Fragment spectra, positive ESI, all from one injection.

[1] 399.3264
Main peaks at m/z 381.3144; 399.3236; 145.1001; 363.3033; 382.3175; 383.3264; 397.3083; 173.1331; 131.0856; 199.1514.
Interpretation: The ion is C27H43O2+. Likely class: Steroids and steroid derivatives. tR 315 s.
Peak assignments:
- 131.0856 C10H11+
- 145.1001 C11H13+
- 173.1331 C13H17+
- 363.3033 C27H39+ (2 H2O lost)
- 381.3144 C27H41O+ (H2O lost)
- 399.3236 precursor

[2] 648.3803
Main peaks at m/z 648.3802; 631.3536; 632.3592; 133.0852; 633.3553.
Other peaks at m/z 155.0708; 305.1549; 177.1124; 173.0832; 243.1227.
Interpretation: C28H58NO15+; most likely C28H54O15 as [M+NH4]+. No structure assigned. tR 219 s.
Peak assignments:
- 133.0852 C6H13O3+
- 155.0708 C8H11O3+
- 177.1124 C8H17O4+
- 243.1227 C12H19O5+
- 305.1549 C21H21O2+
- 631.3536 C28H55O15+ (NH3 lost)
- 648.3802 precursor
Chance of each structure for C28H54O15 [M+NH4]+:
- OCCOCCOCCOCCOCCOCCOC1COC2C(OCCOCCOCCOCCOCCO)COC12 (in silico), p=0.08
- O=C(O)CCCCC(=O)OCCOCCOCCOCCOCCOCCOCCOCCOCCOCCOCCO, p=0.05
- none of these, p=0.87

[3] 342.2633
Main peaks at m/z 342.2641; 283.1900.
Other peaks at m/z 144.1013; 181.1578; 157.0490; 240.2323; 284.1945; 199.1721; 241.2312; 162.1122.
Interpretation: The ion is C19H36NO4+. Likely class: Fatty Acyls. tR 312 s.
Peak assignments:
- 144.1013 C7H14NO2+
- 157.0490 C7H9O4+
- 162.1122 C7H16NO3+
- 181.1578 C12H21O+
- 240.2323 C15H30NO+
- 283.1900 C16H27O4+ (C3H9N lost)
- 342.2641 precursor

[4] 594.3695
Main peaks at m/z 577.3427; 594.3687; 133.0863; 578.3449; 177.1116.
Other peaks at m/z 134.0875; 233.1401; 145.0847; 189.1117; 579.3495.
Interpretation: C25H56NO14+; most likely C25H52O14 as [M+NH4]+. No structure assigned. Likely class: Glycerolipids. tR 211 s.
Peak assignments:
- 133.0863 C6H13O3+
- 145.0847 C7H13O3+
- 177.1116 C8H17O4+
- 189.1117 C9H17O4+
- 577.3427 C25H53O14+ (NH3 lost)
- 594.3687 precursor
Chance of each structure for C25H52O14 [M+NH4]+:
- OCCOCCOCCOCCOCCOCCOCC(O)COCCOCCOCCOCCOCCO (in silico), p=0.06
- OCCOCCOCCOCCOCCOCCOCCOCC(O)COCCOCCOCCOCCO (in silico), p=0.04
- none of these, p=0.90

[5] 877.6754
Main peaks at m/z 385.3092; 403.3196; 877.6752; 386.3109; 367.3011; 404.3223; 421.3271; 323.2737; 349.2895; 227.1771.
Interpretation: The ion is C52H93O10+. Likely class: Steroids and steroid derivatives. tR 304 s.
Peak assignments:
- 323.2737 C24H35+
- 349.2895 C26H37+
- 367.3011 C26H39O+
- 385.3092 C26H41O2+
- 403.3196 C26H43O3+
- 877.6752 precursor

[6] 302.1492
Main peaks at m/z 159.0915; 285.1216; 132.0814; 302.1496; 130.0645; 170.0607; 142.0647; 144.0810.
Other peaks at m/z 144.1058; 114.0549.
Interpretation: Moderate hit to trp-pro, NC(Cc1c[nH]c2ccccc12)C(=O)N1CCCC1C(=O)O; C16H19N3O3 as [M+H]+. The formula is firmer than the structure. Class: Carboxylic acids and derivatives. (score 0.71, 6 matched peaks). tR 201 s.
Peak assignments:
- 132.0814 C9H10N+
- 144.0810 C10H10N+
- 159.0915 C10H11N2+
- 170.0607 C11H8NO+
- 285.1216 C16H17N2O3+ (NH3 lost)
- 302.1496 precursor

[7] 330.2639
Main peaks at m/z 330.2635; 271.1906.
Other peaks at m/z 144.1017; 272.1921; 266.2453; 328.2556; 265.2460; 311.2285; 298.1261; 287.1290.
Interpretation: The ion is C18H36NO4+. tR 308 s.
Peak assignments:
- 144.1017 C7H14NO2+
- 271.1906 C15H27O4+ (C3H9N lost)
- 330.2635 precursor

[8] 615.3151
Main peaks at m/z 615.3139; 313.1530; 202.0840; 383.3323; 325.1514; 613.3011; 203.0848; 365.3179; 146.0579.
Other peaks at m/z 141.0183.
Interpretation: C33H44N4NaO6+; most likely C33H44N4O6 as [M+Na]+. No structure assigned. Likely class: Tetrapyrroles and derivatives. tR 322 s.
Peak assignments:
- 141.0183 C6H5O4+
- 146.0579 C7H9NNaO+
- 202.0840 C10H13NNaO2+
- 615.3139 precursor
Chance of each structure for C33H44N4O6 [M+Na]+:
- Urobilinogen, CCC1=C(C)C(Cc2[nH]c(Cc3[nH]c(CC4NC(=O)C(C)=C4CC)c(C)c3CCC(=O)O)c(CCC(=O)O)c2C)NC1=O, p=0.52
- CCC1=C(C)C(Cc2[nH]c(Cc3[nH]c(CC4NC(=O)C(CC)=C4C)c(C)c3CCC(=O)O)c(CCC(=O)O)c2C)NC1=O, p=0.11
- none of these, p=0.37

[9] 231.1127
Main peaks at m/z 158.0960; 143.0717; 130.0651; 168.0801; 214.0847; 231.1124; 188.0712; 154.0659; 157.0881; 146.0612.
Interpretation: [M+H]+ of Tetrahydroharman-3-carboxylic acid (C13H14N2O2); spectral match. CC1NC(C(=O)O)Cc2c1[nH]c1ccccc21. Class: Alkaloids and derivatives / Harmala alkaloids. tR 173 s.
Peak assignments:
- 130.0651 C9H8N+ indolylmethyl (quinolinium)
- 143.0717 C10H9N+•
- 154.0659 C11H8N+ (C2H7NO2 lost)
- 157.0881 C11H11N+•
- 158.0960 C11H12N+ (C2H3NO2 lost)
- 168.0801 C12H10N+ (CH5NO2 lost)
- 188.0712 C11H10NO2+ (C2H5N lost)
- 214.0847 C13H12NO2+ (NH3 lost)
- 231.1124 precursor

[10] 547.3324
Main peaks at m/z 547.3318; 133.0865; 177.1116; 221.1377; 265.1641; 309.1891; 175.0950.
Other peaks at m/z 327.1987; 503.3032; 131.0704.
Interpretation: The ion is C24H51O13+. Likely class: Organooxygen compounds. tR 216 s.
Peak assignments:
- 131.0704 C6H11O3+
- 133.0865 C6H13O3+
- 175.0950 C8H15O4+
- 177.1116 C8H17O4+
- 221.1377 C10H21O5+
- 265.1641 C12H25O6+
- 309.1891 C14H29O7+
- 327.1987 C14H31O8+
- 503.3032 C22H47O12+ (C2H4O lost)
- 547.3318 precursor

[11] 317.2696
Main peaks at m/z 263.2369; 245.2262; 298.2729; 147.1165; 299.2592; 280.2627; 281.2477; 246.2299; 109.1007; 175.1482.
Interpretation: C18H37O4+; most likely C18H36O4 as [M+H]+. No structure assigned. Likely class: Fatty Acyls. tR 333 s.
Peak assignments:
- 109.1007 C8H13+
- 147.1165 C11H15+
- 245.2262 C18H29+ (H8O4 lost)
- 263.2369 C18H31O+ (3 H2O lost)
- 281.2477 C18H33O2+ (2 H2O lost)
- 299.2592 C18H35O3+ (H2O lost)

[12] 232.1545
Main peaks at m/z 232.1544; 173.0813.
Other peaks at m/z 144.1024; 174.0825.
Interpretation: The ion is C11H22NO4+. tR 56 s.
Peak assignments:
- 144.1024 C7H14NO2+ (C4H8O2 lost)
- 173.0813 C8H13O4+ (C3H9N lost)
- 232.1544 precursor

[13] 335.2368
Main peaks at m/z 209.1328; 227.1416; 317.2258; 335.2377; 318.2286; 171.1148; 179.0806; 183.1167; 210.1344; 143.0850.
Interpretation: Tentative composition C24H31O+. May be an in-source fragment. tR 295 s.
Peak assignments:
- 143.0850 C11H11+
- 183.1167 C14H15+
- 209.1328 C16H17+
- 227.1416 C16H19O+
- 317.2258 C24H29+ (H2O lost)
- 335.2377 precursor

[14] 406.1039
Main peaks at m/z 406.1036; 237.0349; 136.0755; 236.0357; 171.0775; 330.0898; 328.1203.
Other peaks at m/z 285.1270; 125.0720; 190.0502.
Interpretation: Ion C16H19F3N3O4S+; neutral C16H18F3N3O4S, RDBE 8; structure open. tR 170 s.
Peak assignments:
- 125.0720 C3H10FN2O2+
- 406.1036 precursor

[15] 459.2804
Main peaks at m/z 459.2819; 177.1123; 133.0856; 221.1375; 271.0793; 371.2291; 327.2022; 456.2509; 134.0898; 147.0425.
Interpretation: The ion is C20H43O11+. Likely class: Organooxygen compounds. tR 208 s.
Peak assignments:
- 133.0856 C6H13O3+
- 177.1123 C8H17O4+
- 221.1375 C10H21O5+
- 327.2022 C14H31O8+
- 371.2291 C16H35O9+ (C4H8O2 lost)
- 459.2819 precursor

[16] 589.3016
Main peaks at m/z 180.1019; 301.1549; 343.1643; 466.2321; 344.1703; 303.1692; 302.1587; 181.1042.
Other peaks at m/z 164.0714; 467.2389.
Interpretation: C33H41N4O6+; most likely C33H40N4O6 as [M+H]+. No structure assigned. Likely class: Tetrapyrroles and derivatives. tR 326 s.
Peak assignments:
- 164.0714 C9H10NO2+
- 180.1019 C10H14NO2+
- 301.1549 C17H21N2O3+
- 303.1692 C17H23N2O3+
- 343.1643 C19H23N2O4+
- 466.2321 C26H32N3O5+
- 467.2389 C28H35O6+
Chance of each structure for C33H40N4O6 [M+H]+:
- C=CC1=C(C)C(Cc2[nH]c(Cc3[nH]c(CC4NC(=O)C(C)=C4C=C)c(C)c3CCC(=O)O)c(CCC(=O)O)c2C)NC1=O, p=0.40
- C=CC1=C(C)C(Cc2[nH]c(Cc3[nH]c(CC4NC(=O)C(C=C)=C4C)c(C)c3CCC(=O)O)c(CCC(=O)O)c2C)NC1=O (in silico), p=0.03
- none of these, p=0.57

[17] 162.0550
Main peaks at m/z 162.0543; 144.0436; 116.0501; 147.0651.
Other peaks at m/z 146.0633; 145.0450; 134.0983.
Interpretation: C9H8NO2+; most likely C9H7NO2 as [M+H]+. No structure assigned. tR 195 s.
Peak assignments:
- 116.0501 C8H6N+ (CH2O2 lost)
- 144.0436 C9H6NO+ (H2O lost)
- 162.0543 precursor
Chance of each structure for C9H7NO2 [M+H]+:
- 2,8-Quinolinediol, O=c1ccc2cccc(O)c2[nH]1, p=0.30
- quinoline-2,6-diol, Oc1ccc2nc(O)ccc2c1, p=0.05
- none of these, p=0.65

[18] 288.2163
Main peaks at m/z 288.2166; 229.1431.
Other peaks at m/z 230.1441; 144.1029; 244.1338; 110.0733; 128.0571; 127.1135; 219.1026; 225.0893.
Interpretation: The ion is C15H30NO4+. tR 264 s.
Peak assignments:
- 144.1029 C7H14NO2+
- 229.1431 C12H21O4+ (C3H9N lost)
- 288.2166 precursor

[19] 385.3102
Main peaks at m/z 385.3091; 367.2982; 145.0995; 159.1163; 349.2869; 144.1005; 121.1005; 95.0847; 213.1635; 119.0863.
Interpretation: The ion is C26H41O2+. Likely class: Steroids and steroid derivatives. tR 304 s.
Peak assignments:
- 95.0847 C7H11+
- 119.0863 C9H11+
- 121.1005 C9H13+
- 159.1163 C12H15+
- 213.1635 C16H21+
- 349.2869 C26H37+ (2 H2O lost)
- 367.2982 C26H39O+ (H2O lost)
- 385.3091 precursor

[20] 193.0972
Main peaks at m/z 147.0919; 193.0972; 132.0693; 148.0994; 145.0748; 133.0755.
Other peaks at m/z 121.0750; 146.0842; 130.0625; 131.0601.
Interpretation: C10H13N2O2+; most likely C10H12N2O2 as [M+H]+. No structure assigned. tR 188 s.
Peak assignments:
- 121.0750 C7H9N2+ (C3H4O2 lost)
- 133.0755 C8H9N2+ (C2H4O2 lost)
- 145.0748 C9H9N2+ (CH4O2 lost)
- 147.0919 C9H11N2+ (CH2O2 lost)
- 148.0994 C9H12N2+•
- 193.0972 precursor

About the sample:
Organism or sample type: Homo sapiens
Instrument: maXis
Study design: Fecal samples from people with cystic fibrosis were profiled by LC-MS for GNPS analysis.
Material: feces
Clinical group: cystic fibrosis
Title: CF Fecal study
Tags: cystic fibrosis, fecal
